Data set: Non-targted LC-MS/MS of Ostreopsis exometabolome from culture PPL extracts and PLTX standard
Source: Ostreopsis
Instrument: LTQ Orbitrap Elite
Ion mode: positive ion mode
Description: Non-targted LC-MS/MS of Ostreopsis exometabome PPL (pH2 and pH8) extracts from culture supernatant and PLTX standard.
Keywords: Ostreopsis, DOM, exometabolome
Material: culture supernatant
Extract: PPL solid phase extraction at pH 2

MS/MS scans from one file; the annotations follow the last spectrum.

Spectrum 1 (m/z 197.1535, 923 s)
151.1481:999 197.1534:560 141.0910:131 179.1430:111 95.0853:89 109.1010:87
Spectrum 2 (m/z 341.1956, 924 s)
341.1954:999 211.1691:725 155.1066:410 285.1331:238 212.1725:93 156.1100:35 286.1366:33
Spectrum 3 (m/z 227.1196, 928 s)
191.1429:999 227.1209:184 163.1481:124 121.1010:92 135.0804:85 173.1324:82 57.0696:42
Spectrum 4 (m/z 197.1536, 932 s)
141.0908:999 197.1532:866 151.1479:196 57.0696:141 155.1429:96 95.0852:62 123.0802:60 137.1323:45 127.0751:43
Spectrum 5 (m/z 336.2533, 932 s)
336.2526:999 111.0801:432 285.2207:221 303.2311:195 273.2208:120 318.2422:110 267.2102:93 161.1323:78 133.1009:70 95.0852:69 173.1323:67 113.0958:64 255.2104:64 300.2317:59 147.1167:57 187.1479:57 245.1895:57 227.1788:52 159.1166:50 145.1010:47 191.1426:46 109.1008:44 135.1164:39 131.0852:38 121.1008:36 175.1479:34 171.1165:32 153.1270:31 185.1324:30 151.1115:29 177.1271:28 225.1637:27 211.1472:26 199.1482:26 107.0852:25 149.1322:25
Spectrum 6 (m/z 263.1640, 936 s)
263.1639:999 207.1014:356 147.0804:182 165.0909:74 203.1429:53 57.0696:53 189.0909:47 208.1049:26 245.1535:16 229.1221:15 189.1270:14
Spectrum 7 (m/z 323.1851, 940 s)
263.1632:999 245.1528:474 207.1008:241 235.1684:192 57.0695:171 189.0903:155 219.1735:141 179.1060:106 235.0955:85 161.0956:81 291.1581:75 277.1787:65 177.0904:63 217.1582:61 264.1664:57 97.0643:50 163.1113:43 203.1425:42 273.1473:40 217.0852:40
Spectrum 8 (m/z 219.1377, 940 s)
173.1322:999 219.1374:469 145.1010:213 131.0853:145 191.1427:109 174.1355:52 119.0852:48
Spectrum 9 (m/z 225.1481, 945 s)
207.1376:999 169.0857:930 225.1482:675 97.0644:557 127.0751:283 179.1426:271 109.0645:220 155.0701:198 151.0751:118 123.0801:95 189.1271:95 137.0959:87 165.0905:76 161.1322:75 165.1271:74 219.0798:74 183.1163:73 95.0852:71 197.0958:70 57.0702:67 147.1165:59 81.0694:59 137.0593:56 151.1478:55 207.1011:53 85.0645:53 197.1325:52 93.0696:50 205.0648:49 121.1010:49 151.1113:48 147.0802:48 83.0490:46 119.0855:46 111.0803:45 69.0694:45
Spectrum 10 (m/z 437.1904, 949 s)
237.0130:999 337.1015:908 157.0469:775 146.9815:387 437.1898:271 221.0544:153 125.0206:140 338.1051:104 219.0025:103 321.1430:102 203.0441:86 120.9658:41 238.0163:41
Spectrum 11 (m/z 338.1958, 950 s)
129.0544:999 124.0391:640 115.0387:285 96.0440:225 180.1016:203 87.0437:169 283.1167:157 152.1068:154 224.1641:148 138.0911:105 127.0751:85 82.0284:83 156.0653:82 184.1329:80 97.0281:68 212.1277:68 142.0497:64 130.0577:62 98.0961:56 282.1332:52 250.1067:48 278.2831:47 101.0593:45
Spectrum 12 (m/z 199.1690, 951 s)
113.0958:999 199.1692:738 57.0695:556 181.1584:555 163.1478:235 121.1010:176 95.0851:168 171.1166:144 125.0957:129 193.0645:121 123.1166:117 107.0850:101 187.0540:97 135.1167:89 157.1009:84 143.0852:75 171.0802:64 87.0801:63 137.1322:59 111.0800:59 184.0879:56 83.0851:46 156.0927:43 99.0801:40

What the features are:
1 (197.1535): Ion C12H21O2+, likely [M+H]+ of C12H20O2; structure open.
Peak assignments: 95.0853 C7H11+; 109.1010 C8H13+ (C4H8O2 lost); 141.0910 C8H13O2+ (C4H8 lost); 151.1481 C11H19+ (CH2O2 lost); 179.1430 C12H19O+ (H2O lost); 197.1534 C12H21O2+ precursor
2 (341.1956): Ion formula C18H29O6+; adduct and structure open. This ion alone may not settle the call.
Peak assignments: 155.1066 C9H15O2+; 211.1691 C13H23O2+; 285.1331 C14H21O6+ (C4H8 lost); 341.1954 C18H29O6+ precursor
3 (227.1196): Ion C13H20ClO+, likely [M+H]+ of C13H19ClO; structure open.
Peak assignments: 57.0696 C4H9+; 121.1010 C9H13+; 135.0804 C9H11O+ (C4H9Cl lost); 163.1481 C12H19+ (CHClO lost); 173.1324 C13H17+ (H3ClO lost); 191.1429 C13H19O+ (HCl lost); 227.1209 C13H20ClO+ precursor
4 (197.1536): Ion formula C12H21O2+; adduct and structure open.
Peak assignments: 57.0696 C4H9+; 95.0852 C7H11+; 123.0802 C8H11O+ (C4H10O lost); 127.0751 C7H11O2+ (C5H10 lost); 137.1323 C10H17+ (C2H4O2 lost); 141.0908 C8H13O2+ (C4H8 lost); 151.1479 C11H19+ (CH2O2 lost); 155.1429 C10H19O+ (C2H2O lost); 197.1532 C12H21O2+ precursor
5 (336.2533): Ion formula C20H34NO3+; adduct and structure open.
Peak assignments: 95.0852 C7H11+; 107.0852 C8H11+; 109.1008 C8H13+; 111.0801 C7H11O+; 113.0958 C7H13O+; 121.1008 C9H13+; 131.0852 C10H11+; 133.1009 C10H13+; 135.1164 C10H15+; 145.1010 C11H13+; 147.1167 C11H15+; 149.1322 C11H17+; 151.1115 C10H15O+; 153.1270 C10H17O+; 159.1166 C12H15+; 161.1323 C12H17+; 171.1165 C13H15+; 173.1323 C13H17+; 175.1479 C13H19+; 177.1271 C12H17O+; 187.1479 C14H19+; 191.1426 C13H19O+; 225.1637 C17H21+; 227.1788 C17H23+; 245.1895 C17H25O+ (C3H9NO2 lost); 255.2104 C19H27+ (CH7NO3 lost); 273.2208 C19H29O+ (CH5NO2 lost); 300.2317 C20H30NO+ (2 H2O lost); 318.2422 C20H32NO2+ (H2O lost); 336.2526 C20H34NO3+ precursor
6 (263.1640): Ion formula C16H23O3+; adduct and structure open.
Peak assignments: 57.0696 C4H9+; 147.0804 C10H11O+; 165.0909 C10H13O2+ (C6H10O lost); 189.0909 C12H13O2+ (C4H10O lost); 189.1270 C13H17O+ (C3H6O2 lost); 203.1429 C14H19O+ (C2H4O2 lost); 207.1014 C12H15O3+ (C4H8 lost); 229.1221 C15H17O2+ (CH6O lost); 245.1535 C16H21O2+ (H2O lost); 263.1639 C16H23O3+ precursor
7 (323.1851): Ion C18H27O5+, likely [M+H]+ of C18H26O5; structure open.
Peak assignments: 57.0695 C4H9+; 97.0643 C6H9O+; 161.0956 C11H13O+; 163.1113 C11H15O+; 177.0904 C11H13O2+; 179.1060 C11H15O2+; 189.0903 C12H13O2+; 203.1425 C14H19O+; 207.1008 C12H15O3+; 217.1582 C15H21O+; 219.1735 C15H23O+; 235.0955 C13H15O4+ (C5H12O lost); 235.1684 C15H23O2+ (C3H4O3 lost); 245.1528 C16H21O2+ (C2H6O3 lost); 263.1632 C16H23O3+ (C2H4O2 lost); 273.1473 C17H21O3+ (CH6O2 lost); 277.1787 C17H25O3+ (CH2O2 lost); 291.1581 C17H23O4+ (CH4O lost)
8 (219.1377): Ion formula C14H19O2+; adduct and structure open.
Peak assignments: 119.0852 C9H11+; 131.0853 C10H11+ (C4H8O2 lost); 145.1010 C11H13+ (C3H6O2 lost); 173.1322 C13H17+ (CH2O2 lost); 191.1427 C13H19O+ (CO lost); 219.1374 C14H19O2+ precursor
9 (225.1481): Ion C13H21O3+, likely [M+H]+ of C13H20O3; structure open.
Peak assignments: 57.0702 C4H9+; 69.0694 C5H9+; 81.0694 C6H9+; 83.0490 C5H7O+; 85.0645 C5H9O+; 93.0696 C7H9+; 95.0852 C7H11+; 97.0644 C6H9O+; 109.0645 C7H9O+; 111.0803 C7H11O+; 119.0855 C9H11+; 121.1010 C9H13+; 123.0801 C8H11O+; 127.0751 C7H11O2+ (C6H10O lost); 137.0593 C8H9O2+ (C5H12O lost); 137.0959 C9H13O+ (C4H8O2 lost); 147.0802 C10H11O+ (C3H10O2 lost); 147.1165 C11H15+ (C2H6O3 lost); 151.0751 C9H11O2+ (C4H10O lost); 151.1113 C10H15O+ (C3H6O2 lost); 151.1478 C11H19+ (C2H2O3 lost); 155.0701 C8H11O3+ (C5H10 lost); 161.1322 C12H17+ (CH2O2 + H2O lost); 165.0905 C10H13O2+ (C3H8O lost); 165.1271 C11H17O+ (C2H4O2 lost); 169.0857 C9H13O3+ (C4H8 lost); 179.1426 C12H19O+ (CH2O2 lost); 189.1271 C13H17O+ (2 H2O lost); 207.1376 C13H19O2+ (H2O lost); 225.1482 C13H21O3+ precursor
10 (437.1904): No annotation.
11 (338.1958): Ion formula C18H28NO5+; adduct and structure open.
Peak assignments: 82.0284 C4H4NO+; 87.0437 C4H7O2+; 96.0440 C5H6NO+; 97.0281 C5H5O2+; 98.0961 C6H12N+; 101.0593 C5H9O2+; 115.0387 C5H7O3+; 124.0391 C6H6NO2+; 127.0751 C7H11O2+; 129.0544 C6H9O3+; 138.0911 C8H12NO+; 142.0497 C6H8NO3+; 152.1068 C9H14NO+; 156.0653 C7H10NO3+; 180.1016 C10H14NO2+; 184.1329 C10H18NO2+; 212.1277 C11H18NO3+; 224.1641 C13H22NO2+; 250.1067 C13H16NO4+ (C5H12O lost); 282.1332 C14H20NO5+ (C4H8 lost)
12 (199.1690): Ion formula C12H23O2+; adduct and structure open.
Peak assignments: 57.0695 C4H9+; 83.0851 C6H11+; 87.0801 C5H11O+; 95.0851 C7H11+; 99.0801 C6H11O+; 107.0850 C8H11+ (C4H12O2 lost); 111.0800 C7H11O+ (C5H12O lost); 113.0958 C7H13O+ (C5H10O lost); 121.1010 C9H13+ (C3H10O2 lost); 123.1166 C9H15+ (C3H8O2 lost); 125.0957 C8H13O+ (C4H10O lost); 135.1167 C10H15+ (C2H8O2 lost); 137.1322 C10H17+ (C2H6O2 lost); 163.1478 C12H19+ (2 H2O lost); 181.1584 C12H21O+ (H2O lost); 199.1692 C12H23O2+ precursor
